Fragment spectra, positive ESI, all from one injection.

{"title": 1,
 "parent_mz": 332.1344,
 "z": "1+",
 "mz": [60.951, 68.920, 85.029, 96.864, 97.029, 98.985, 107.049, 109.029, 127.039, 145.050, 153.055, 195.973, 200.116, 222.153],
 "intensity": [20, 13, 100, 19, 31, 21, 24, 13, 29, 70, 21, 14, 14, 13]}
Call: Ion C14H22NO8+, likely [M+NH4]+ of C14H18O8; structure open. (p = 0.93). CE 30.
Structure candidates for C14H18O8 [M+NH4]+, most likely first: O=C(O)Cc1ccc(OC2OC(CO)C(O)C(O)C2O)cc1, p=0.24; O=C(Cc1ccc(O)cc1)OC1OC(CO)C(O)C(O)C1O (in silico), p=0.05; 2-Hydroxyphenylacetic acid O-b-glucoside, O=C(O)Cc1ccccc1OC1OC(CO)C(O)C(O)C1O, p=0.04; Mandelic acid O-Glucopyranoside, O=C(O)C(OC1OC(CO)C(O)C(O)C1O)c1ccccc1, p=0.04; something else, p=0.63
Fragment ions: 153.055: C8H9O3+; 145.050: C6H9O4+; 127.039: C6H7O3+; 109.029: C6H5O2+; 107.049: C7H7O+; 97.029: C5H5O2+; 85.029: C4H5O2+

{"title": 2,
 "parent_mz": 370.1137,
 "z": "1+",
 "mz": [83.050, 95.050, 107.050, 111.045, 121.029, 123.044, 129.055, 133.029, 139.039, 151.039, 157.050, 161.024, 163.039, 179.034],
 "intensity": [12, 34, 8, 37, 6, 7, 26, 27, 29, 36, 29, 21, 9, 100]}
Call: Ion C16H20NO9+, likely [M+NH4]+ of C16H16O9; structure open. (p = 0.98). CE 30.
Structure candidates for C16H16O9 [M+NH4]+, most likely first: Chlorogenoquinone (Not validated), O=C(C=CC1=CC(=O)C(=O)C=C1)OC1CC(O)(C(=O)O)CC(O)C1O, p=0.18; something else, p=0.82
Fragment ions: 179.034: C9H7O4+; 163.039: C9H7O3+; 161.024: C9H5O3+; 157.050: C7H9O4+; 151.039: C8H7O3+; 139.039: C7H7O3+; 133.029: C8H5O2+; 129.055: C6H9O3+; 123.044: C7H7O2+; 121.029: C7H5O2+; 111.045: C6H7O2+; 107.050: C7H7O+; 95.050: C6H7O+; 83.050: C5H7O+

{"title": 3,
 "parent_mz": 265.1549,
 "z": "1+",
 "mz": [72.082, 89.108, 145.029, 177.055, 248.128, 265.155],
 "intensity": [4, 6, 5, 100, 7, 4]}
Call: [M+H]+ of C14H20N2O3: Feruloylputrescine, COc1cc(C=CC(=O)NCCCCN)ccc1O. (p = 0.99). CE 30.
Structure candidates for C14H20N2O3 [M+H]+, most likely first: Feruloylputrescine, COc1cc(C=CC(=O)NCCCCN)ccc1O, p=0.99; something else, p=0.01
Fragment ions: 265.155: precursor; 177.055: C10H9O3+ feruloyl acylium; 145.029: C9H5O2+; 89.108: C4H13N2+; 72.082: C4H10N+

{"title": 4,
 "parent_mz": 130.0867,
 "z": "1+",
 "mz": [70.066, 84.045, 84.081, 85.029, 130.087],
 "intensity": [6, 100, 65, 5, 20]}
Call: Ion formula C6H12NO2+; adduct and structure open. Possibly formed in the source. (p = 1.00). CE 30.
Fragment ions: 130.087: precursor; 85.029: C4H5O2+ (loss of C2H7N); 84.081: C5H10N+ (loss of CH2O2); 84.045: C4H6NO+ (loss of C2H6O); 70.066: C4H8N+ (loss of C2H4O2)

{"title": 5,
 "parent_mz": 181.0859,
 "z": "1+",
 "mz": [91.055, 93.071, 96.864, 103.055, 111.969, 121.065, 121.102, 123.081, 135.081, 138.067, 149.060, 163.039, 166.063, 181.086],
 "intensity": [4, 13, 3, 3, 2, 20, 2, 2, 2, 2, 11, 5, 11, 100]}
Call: Ion formula C10H13O3+; adduct and structure open. (p = 1.00). CE 30.
Structure candidates for C10H14O4 [M+H-H2O]+, most likely first: 1-(4-hydroxy-3,5-dimethoxyphenyl)ethanol, COc1cc(C(C)O)cc(OC)c1O, p=0.18; 4-(2-hydroxyethyl)-2,6-dimethoxyphenol, COc1cc(CCO)cc(OC)c1O, p=0.04; something else, p=0.78
Fragment ions: 181.086: precursor; 166.063: C9H10O3+•; 149.060: C9H9O2+ (loss of CH4O); 135.081: C9H11O+ (loss of CH2O2); 123.081: C8H11O+ (loss of C2H2O2); 121.065: C8H9O+ (loss of C2H4O2); 103.055: C8H7+ (loss of C2H6O3); 93.071: C7H9+ (loss of C3H4O3); 91.055: C7H7+ (loss of C3H6O3)

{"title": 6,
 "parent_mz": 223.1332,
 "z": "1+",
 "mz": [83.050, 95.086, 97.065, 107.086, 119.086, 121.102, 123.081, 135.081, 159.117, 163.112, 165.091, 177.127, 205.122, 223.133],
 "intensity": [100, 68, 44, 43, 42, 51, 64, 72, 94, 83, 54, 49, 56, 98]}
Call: Ion formula C13H19O3+; adduct and structure open. (p = 1.00). CE 30.
Fragment ions: 223.133: precursor; 177.127: C12H17O+ (loss of CH2O2); 165.091: C10H13O2+ (loss of C3H6O); 159.117: C12H15+ (loss of CH2O2 + H2O); 135.081: C9H11O+ (loss of C4H8O2); 123.081: C8H11O+; 121.102: C9H13+; 119.086: C9H11+; 107.086: C8H11+; 97.065: C6H9O+; 95.086: C7H11+; 83.050: C5H7O+

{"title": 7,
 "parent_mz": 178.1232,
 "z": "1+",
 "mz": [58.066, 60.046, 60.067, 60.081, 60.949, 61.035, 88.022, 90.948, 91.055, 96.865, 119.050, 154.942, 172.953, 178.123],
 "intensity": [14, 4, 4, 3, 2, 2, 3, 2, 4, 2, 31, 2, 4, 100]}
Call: Ion C11H16NO+, likely [M+H]+ of C11H15NO; structure open. (p = 0.92). CE 30.
Fragment ions: 178.123: precursor; 119.050: C8H7O+ (loss of C3H9N); 91.055: C7H7+ (loss of C4H9NO); 60.081: C3H10N+; 58.066: C3H8N+

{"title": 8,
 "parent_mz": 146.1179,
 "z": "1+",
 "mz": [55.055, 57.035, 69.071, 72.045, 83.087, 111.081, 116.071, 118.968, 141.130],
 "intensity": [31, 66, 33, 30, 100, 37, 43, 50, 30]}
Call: Ion formula C7H16NO2+; adduct and structure open. (p = 1.00). CE 30.
Fragment ions: 111.081: C7H11O+ (loss of H2O + NH3); 83.087: C6H11+ (loss of CH5NO2); 69.071: C5H9+ (loss of C2H7NO2); 57.035: C3H5O+ (loss of C4H11NO); 55.055: C4H7+ (loss of C3H9NO2)

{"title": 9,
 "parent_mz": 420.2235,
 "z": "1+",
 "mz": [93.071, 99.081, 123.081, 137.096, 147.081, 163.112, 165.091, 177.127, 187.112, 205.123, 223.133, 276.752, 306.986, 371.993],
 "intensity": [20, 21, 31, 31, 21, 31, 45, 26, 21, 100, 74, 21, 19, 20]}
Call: Ion formula C19H34NO9+; adduct and structure open. (p = 0.96). CE 30.
Fragment ions: 223.133: C13H19O3+; 205.123: C13H17O2+; 187.112: C13H15O+; 165.091: C10H13O2+; 163.112: C11H15O+; 147.081: C10H11O+; 137.096: C9H13O+; 123.081: C8H11O+; 99.081: C6H11O+; 93.071: C7H9+

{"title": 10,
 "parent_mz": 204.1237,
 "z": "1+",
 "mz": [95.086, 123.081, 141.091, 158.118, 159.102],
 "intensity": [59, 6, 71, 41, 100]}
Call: Ion formula C9H18NO4+; adduct and structure open. (p = 0.99). CE 30.
Fragment ions: 159.102: C8H15O3+ (loss of CH3NO); 158.118: C8H16NO2+ (loss of CH2O2); 141.091: C8H13O2+ (loss of CH5NO2); 123.081: C8H11O+ (loss of CH7NO3); 95.086: C7H11+

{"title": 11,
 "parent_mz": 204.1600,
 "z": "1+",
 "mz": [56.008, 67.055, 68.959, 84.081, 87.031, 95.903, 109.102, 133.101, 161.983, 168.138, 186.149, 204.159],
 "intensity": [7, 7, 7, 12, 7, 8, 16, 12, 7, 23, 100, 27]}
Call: Ion C10H22NO3+, likely [M+H]+ of C10H21NO3; structure open. (p = 0.93). CE 30.
Fragment ions: 204.159: precursor; 186.149: C10H20NO2+ (loss of H2O); 168.138: C10H18NO+ (loss of 2 H2O); 133.101: C10H13+ (loss of H9NO3); 109.102: C8H13+ (loss of C2H9NO3); 84.081: C5H10N+; 67.055: C5H7+

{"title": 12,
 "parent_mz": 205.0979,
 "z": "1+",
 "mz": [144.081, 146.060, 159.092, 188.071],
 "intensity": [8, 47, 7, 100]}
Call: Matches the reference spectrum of Tryptophan. Formula C11H12N2O2, ion [M+H]+, structure c1cccc2c(CC(N)C(=O)O)c[nH]c12. Alternative with the same formula: O=C(O)CNCc1c[nH]c2ccccc12. CE 30.
Fragment ions: 188.071: C11H10NO2+ (loss of NH3); 159.092: C10H11N2+ (loss of CH2O2); 146.060: C9H8NO+ (loss of C2H5NO); 144.081: C10H10N+ (loss of CH3NO2)

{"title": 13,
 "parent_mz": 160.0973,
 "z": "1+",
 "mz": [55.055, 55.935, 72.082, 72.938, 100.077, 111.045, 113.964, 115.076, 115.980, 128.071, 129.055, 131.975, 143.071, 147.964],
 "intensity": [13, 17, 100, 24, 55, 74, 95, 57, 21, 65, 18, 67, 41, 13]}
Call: Ion formula C7H14NO3+; adduct and structure open. (p = 0.96). CE 30.
Fragment ions: 143.071: C7H11O3+ (loss of NH3); 129.055: C6H9O3+ (loss of CH5N); 128.071: C6H10NO2+ (loss of CH4O); 115.076: C6H11O2+ (loss of CH3NO); 111.045: C6H7O2+ (loss of CH7NO); 100.077: C5H10NO+ (loss of C2H4O2); 72.082: C4H10N+ (loss of C3H4O3); 55.055: C4H7+

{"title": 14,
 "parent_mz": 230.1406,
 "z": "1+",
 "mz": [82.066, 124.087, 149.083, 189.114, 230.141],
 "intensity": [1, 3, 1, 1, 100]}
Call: Ion formula C12H16N5+; adduct and structure open. Likely class: Diazines. (p = 0.99). CE 30.
Fragment ions: 230.141: precursor; 189.114: C10H13N4+ (loss of C2H3N); 149.083: C7H9N4+ (loss of C5H7N); 124.087: C6H10N3+; 82.066: C5H8N+

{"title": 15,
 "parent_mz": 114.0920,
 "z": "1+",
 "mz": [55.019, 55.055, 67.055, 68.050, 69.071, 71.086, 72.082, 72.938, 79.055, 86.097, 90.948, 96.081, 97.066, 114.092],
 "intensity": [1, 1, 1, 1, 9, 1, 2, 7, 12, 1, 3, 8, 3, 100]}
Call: Ion formula C6H12NO+; adduct and structure open. (p = 1.00). CE 30.
Fragment ions: 114.092: precursor; 97.066: C6H9O+ (loss of NH3); 96.081: C6H10N+ (loss of H2O); 86.097: C5H12N+ (loss of CO); 79.055: C6H7+ (loss of H2O + NH3); 72.082: C4H10N+ (loss of C2H2O); 71.086: C5H11+ (loss of HNCO); 69.071: C5H9+ (loss of CH3NO); 68.050: C4H6N+ (loss of C2H6O); 67.055: C5H7+ (loss of CH5NO); 55.055: C4H7+ (loss of C2H5NO); 55.019: C3H3O+ (loss of C3H9N)

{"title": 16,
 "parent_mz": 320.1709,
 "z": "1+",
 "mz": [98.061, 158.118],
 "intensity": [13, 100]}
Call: Ion C14H26NO7+, likely [M+H]+ of C14H25NO7; structure open. (p = 0.97). CE 30.
Structure candidates for C14H25NO7 [M+H]+, most likely first: CC(CC1CCCC(=O)N1)OC1OC(CO)C(O)C(O)C1O (in silico), p=0.20; something else, p=0.80
Fragment ions: 158.118: C8H16NO2+; 98.061: C5H8NO+

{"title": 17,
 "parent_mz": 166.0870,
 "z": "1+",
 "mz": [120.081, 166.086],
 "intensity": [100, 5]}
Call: Ion formula C9H12NO2+; adduct and structure open. (p = 1.00). CE 30.
Fragment ions: 166.086: precursor; 120.081: C8H10N+ (loss of CH2O2)

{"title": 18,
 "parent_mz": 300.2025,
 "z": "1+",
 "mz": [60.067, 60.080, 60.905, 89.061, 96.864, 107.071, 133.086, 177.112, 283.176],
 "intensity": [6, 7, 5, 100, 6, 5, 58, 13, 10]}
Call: Ion formula C12H30NO7+; adduct and structure open. This ion alone may not settle the call. (p = 0.93). CE 30.
Fragment ions: 283.176: C12H27O7+ (loss of NH3); 133.086: C6H13O3+; 107.071: C4H11O3+; 89.061: C4H9O2+

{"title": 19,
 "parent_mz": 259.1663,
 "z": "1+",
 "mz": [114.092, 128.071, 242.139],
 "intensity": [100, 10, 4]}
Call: Ion C12H23N2O4+, likely [M+H]+ of C12H22N2O4; structure open. (p = 0.98). CE 30.
Structure candidates for C12H22N2O4 [M+H]+, most likely first: NC(=O)CCCCC(=O)NCCCCCC(=O)O (in silico), p=0.11; something else, p=0.89
Fragment ions: 128.071: C6H10NO2+; 114.092: C6H12NO+

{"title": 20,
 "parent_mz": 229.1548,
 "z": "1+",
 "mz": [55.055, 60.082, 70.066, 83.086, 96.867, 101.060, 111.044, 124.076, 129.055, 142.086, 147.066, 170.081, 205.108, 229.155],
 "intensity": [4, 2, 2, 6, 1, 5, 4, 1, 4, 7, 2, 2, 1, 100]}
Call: Ion formula C11H21N2O3+; adduct and structure open. (p = 0.92). CE 30.
Fragment ions: 229.155: precursor; 142.086: C7H12NO2+ (loss of C4H9NO); 129.055: C6H9O3+; 124.076: C7H10NO+; 111.044: C6H7O2+; 101.060: C5H9O2+; 83.086: C6H11+; 70.066: C4H8N+; 60.082: C3H10N+; 55.055: C4H7+

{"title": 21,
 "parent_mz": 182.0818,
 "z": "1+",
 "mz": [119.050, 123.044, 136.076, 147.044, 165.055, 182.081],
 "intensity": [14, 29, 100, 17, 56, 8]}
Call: [M+H]+, C9H11NO3, NC(Cc1ccc(O)cc1)C(=O)O, Tyrosine [level 2]. CE 30.
Fragment ions: 182.081: precursor; 165.055: C9H9O3+ (loss of NH3); 147.044: C9H7O2+ (loss of H2O + NH3); 136.076: C8H10NO+ (loss of CH2O2); 123.044: C7H7O2+ (loss of C2H5NO); 119.050: C8H7O+ (loss of CH5NO2)

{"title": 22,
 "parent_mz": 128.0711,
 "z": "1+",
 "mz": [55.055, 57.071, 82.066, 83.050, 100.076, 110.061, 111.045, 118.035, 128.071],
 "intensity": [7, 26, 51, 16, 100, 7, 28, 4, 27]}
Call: Ion formula C6H10NO2+; adduct and structure open. (p = 0.98). CE 30.
Fragment ions: 128.071: precursor; 111.045: C6H7O2+ (loss of NH3); 110.061: C6H8NO+ (loss of H2O); 100.076: C5H10NO+ (loss of CO); 83.050: C5H7O+ (loss of CH3NO); 82.066: C5H8N+ (loss of CH2O2); 57.071: C4H9+ (loss of C2HNO2); 55.055: C4H7+ (loss of C2H3NO2)

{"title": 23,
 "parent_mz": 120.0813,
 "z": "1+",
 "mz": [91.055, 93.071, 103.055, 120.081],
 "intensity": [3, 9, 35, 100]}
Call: Ion formula C8H10N+; adduct and structure open. Possibly formed in the source. (p = 1.00). CE 30.
Fragment ions: 120.081: precursor; 103.055: C8H7+ (loss of NH3); 93.071: C7H9+ (loss of HCN); 91.055: C7H7+ (loss of CH3N)

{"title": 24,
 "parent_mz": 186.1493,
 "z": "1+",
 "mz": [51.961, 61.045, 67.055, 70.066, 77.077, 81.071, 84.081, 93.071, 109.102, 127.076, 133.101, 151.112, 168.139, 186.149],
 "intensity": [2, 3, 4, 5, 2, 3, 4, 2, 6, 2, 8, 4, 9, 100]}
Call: Ion formula C10H20NO2+; adduct and structure open. (p = 1.00). CE 30.
Fragment ions: 186.149: precursor; 168.139: C10H18NO+ (loss of H2O); 151.112: C10H15O+ (loss of H2O + NH3); 133.101: C10H13+ (loss of 2 H2O + NH3); 127.076: C7H11O2+ (loss of C3H9N); 109.102: C8H13+ (loss of C2H7NO2); 93.071: C7H9+ (loss of C3H11NO2); 84.081: C5H10N+; 81.071: C6H9+; 70.066: C4H8N+; 67.055: C5H7+

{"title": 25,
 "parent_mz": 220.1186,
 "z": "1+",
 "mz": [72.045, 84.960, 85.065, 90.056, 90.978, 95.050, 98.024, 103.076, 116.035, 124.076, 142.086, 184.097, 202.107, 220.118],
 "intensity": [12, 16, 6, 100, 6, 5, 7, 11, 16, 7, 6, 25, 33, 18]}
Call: C9H17NO5, seen as [M+H]+. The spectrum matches pantothenic acid, CC(C)(CO)C(O)C(=O)NCCC(=O)O (MSI level 2). CE 30.
Fragment ions: 220.118: precursor; 184.097: C9H14NO3+ (loss of 2 H2O); 142.086: C7H12NO2+ (loss of C2H6O3); 124.076: C7H10NO+ (loss of C2H8O4); 116.035: C4H6NO3+; 103.076: C5H11O2+; 98.024: C4H4NO2+; 95.050: C6H7O+; 90.056: C3H8NO2+; 85.065: C5H9O+; 72.045: C3H6NO+

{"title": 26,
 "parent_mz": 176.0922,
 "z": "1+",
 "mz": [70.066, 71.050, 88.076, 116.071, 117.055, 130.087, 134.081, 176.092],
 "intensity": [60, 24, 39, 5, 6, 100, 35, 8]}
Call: Ion C7H14NO4+, likely [M+H]+ of C7H13NO4; structure open. (p = 0.99). CE 30.
Structure candidates for C7H13NO4 [M+H]+, most likely first: 5-acetamido-2-hydroxypentanoic acid, CC(=O)NCCCC(O)C(=O)O, p=0.11; 2-acetamido-5-hydroxypentanoic acid, CC(=O)NC(CCCO)C(=O)O (in silico), p=0.07; something else, p=0.82
Fragment ions: 176.092: precursor; 134.081: C5H12NO3+ (loss of C2H2O); 130.087: C6H12NO2+ (loss of CH2O2); 117.055: C5H9O3+ (loss of C2H5NO); 116.071: C5H10NO2+ (loss of C2H4O2); 88.076: C4H10NO+ (loss of C3H4O3); 71.050: C4H7O+; 70.066: C4H8N+

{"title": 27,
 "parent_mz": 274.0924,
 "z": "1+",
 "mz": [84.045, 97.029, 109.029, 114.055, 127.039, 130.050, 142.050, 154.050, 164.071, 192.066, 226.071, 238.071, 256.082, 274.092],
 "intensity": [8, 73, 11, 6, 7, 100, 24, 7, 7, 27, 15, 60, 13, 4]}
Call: Ion formula C11H16NO7+; adduct and structure open. (p = 0.99). CE 30.
Structure candidates for C11H17NO8 [M+H-H2O]+, most likely first: N-Fructosyl pyroglutamate, O=C(O)C1CCC(=O)N1CC1(O)OC(CO)C(O)C1O, p=0.12; O=C(O)C1CCC(=O)N1CC1(O)OCC(O)C(O)C1O, p=0.07; O=C(CN1C(=O)CCC1C(=O)O)C(O)C(O)C(O)CO, p=0.04; something else, p=0.77
Fragment ions: 274.092: precursor; 192.066: C10H10NO3+ (loss of CH6O4); 164.071: C9H10NO2+; 154.050: C7H8NO3+; 142.050: C6H8NO3+; 130.050: C5H8NO3+; 127.039: C6H7O3+; 114.055: C5H8NO2+; 109.029: C6H5O2+; 97.029: C5H5O2+; 84.045: C4H6NO+

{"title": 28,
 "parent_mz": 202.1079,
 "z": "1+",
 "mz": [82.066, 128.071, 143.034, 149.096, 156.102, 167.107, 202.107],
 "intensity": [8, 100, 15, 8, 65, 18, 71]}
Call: Ion formula C9H16NO4+; adduct and structure open. Likely class: Carboxylic acids and derivatives. (p = 1.00). CE 30.
Fragment ions: 202.107: precursor; 156.102: C8H14NO2+ (loss of CH2O2); 143.034: C6H7O4+ (loss of C3H9N); 128.071: C6H10NO2+ (loss of C3H6O2); 82.066: C5H8N+

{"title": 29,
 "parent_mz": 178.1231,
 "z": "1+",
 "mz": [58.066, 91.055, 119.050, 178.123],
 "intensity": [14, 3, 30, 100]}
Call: Ion formula C11H16NO+; adduct and structure open. Likely class: Benzene and substituted derivatives. (p = 1.00). CE 30.
Structure candidates for C11H16NO [M]+, most likely first: (3-formylphenyl)methyl-trimethylazanium, C[N+](C)(C)Cc1cccc(C=O)c1, p=0.34; (2-formylphenyl)methyl-trimethylazanium, C[N+](C)(C)Cc1ccccc1C=O, p=0.27; trimethyl(phenacyl)azanium, C[N+](C)(C)CC(=O)c1ccccc1, p=0.16; (4-formylphenyl)methyl-trimethylazanium, C[N+](C)(C)Cc1ccc(C=O)cc1, p=0.04; something else, p=0.19
Fragment ions: 178.123: precursor; 119.050: C8H7O+ (loss of C3H9N); 91.055: C7H7+ (loss of C4H9NO); 58.066: C3H8N+

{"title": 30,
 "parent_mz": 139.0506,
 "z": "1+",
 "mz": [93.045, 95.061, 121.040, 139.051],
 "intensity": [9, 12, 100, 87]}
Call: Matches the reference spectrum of Urocanic acid. Formula C6H6N2O2, ion [M+H]+, structure O=C(O)C=Cc1cnc[nH]1. CE 30.
Fragment ions: 139.051: precursor; 121.040: C6H5N2O+ (loss of H2O); 95.061: C5H7N2+ (loss of CO2); 93.045: C5H5N2+ (loss of CH2O2)

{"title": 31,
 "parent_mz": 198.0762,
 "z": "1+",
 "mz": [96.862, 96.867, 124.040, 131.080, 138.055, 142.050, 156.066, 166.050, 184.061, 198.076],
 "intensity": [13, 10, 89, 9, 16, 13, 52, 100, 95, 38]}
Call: Ion formula C9H12NO4+; adduct and structure open. (p = 1.00). CE 30.
Fragment ions: 198.076: precursor; 184.061: C8H10NO4+ (loss of CH2); 166.050: C8H8NO3+ (loss of CH4O); 156.066: C7H10NO3+ (loss of C2H2O); 142.050: C6H8NO3+ (loss of C3H4O); 138.055: C7H8NO2+ (loss of C2H4O2); 124.040: C6H6NO2+ (loss of C3H6O2)

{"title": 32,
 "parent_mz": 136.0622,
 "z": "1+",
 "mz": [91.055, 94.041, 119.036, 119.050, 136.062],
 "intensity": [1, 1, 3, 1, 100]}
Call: Ion formula C5H6N5+; adduct and structure open. Likely class: Imidazopyrimidines. (p = 1.00). CE 30.
Fragment ions: 136.062: precursor; 119.036: C5H3N4+ (loss of NH3); 94.041: C4H4N3+ (loss of CH2N2)

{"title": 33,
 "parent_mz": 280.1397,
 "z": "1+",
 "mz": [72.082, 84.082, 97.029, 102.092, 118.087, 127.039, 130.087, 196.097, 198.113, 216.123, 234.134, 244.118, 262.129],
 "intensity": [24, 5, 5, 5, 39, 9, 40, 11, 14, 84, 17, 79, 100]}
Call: Ion C11H22NO7+, likely [M+H]+ of C11H21NO7; structure open. (p = 0.99). CE 30.
Structure candidates for C11H21NO7 [M+H]+, most likely first: N-(1-Deoxy-1-fructosyl)valine, CC(C)C(NCC1(O)OC(CO)C(O)C1O)C(=O)O, p=0.16; CC(C)C(NCC(=O)C(O)C(O)C(O)CO)C(=O)O, p=0.08; N-(1-deoxy-fructopyranos-1-yl)-valine betaine, CC(C)C(NCC1(O)OCC(O)C(O)C1O)C(=O)O, p=0.07; something else, p=0.69
Fragment ions: 262.129: C11H20NO6+ (loss of H2O); 244.118: C11H18NO5+ (loss of 2 H2O); 216.123: C10H18NO4+ (loss of CH2O2 + H2O); 198.113: C10H16NO3+ (loss of CH6O4); 196.097: C10H14NO3+ (loss of CH8O4); 130.087: C6H12NO2+; 127.039: C6H7O3+; 118.087: C5H12NO2+; 102.092: C5H12NO+; 97.029: C5H5O2+; 84.082: C5H10N+; 72.082: C4H10N+
